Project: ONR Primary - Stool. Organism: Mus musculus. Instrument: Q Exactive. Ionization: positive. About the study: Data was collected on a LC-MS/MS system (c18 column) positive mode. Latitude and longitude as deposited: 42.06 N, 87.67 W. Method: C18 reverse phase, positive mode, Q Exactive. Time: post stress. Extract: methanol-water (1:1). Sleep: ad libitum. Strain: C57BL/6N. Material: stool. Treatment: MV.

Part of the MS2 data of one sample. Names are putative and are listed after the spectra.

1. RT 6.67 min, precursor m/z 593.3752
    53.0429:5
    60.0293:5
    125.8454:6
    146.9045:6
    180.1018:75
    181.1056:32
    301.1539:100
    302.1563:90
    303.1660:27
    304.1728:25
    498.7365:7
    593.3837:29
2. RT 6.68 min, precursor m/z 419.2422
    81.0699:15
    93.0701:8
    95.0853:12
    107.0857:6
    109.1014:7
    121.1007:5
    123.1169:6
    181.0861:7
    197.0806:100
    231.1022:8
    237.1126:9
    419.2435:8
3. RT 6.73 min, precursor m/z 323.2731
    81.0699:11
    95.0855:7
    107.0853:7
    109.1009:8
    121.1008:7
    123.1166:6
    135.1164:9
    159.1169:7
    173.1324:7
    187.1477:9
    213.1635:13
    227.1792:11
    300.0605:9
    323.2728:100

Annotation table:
1 (593.3752): Not annotated.
2 (419.2422): Composition C24H35O6+; not identified further.
Peak assignments: 81.0699 C6H9+; 93.0701 C7H9+; 95.0853 C7H11+; 107.0857 C8H11+; 109.1014 C8H13+; 121.1007 C9H13+; 123.1169 C9H15+; 181.0861 C10H13O3+; 197.0806 C10H13O4+; 231.1022 C14H15O3+; 237.1126 C13H17O4+; 419.2435 precursor
3 (323.2731): Composition C24H35+; not identified further.
Peak assignments: 81.0699 C6H9+; 95.0855 C7H11+; 107.0853 C8H11+; 109.1009 C8H13+; 121.1008 C9H13+; 123.1166 C9H15+; 135.1164 C10H15+; 159.1169 C12H15+; 173.1324 C13H17+; 187.1477 C14H19+; 213.1635 C16H21+; 227.1792 C17H23+ (loss of C7H12); 323.2728 precursor
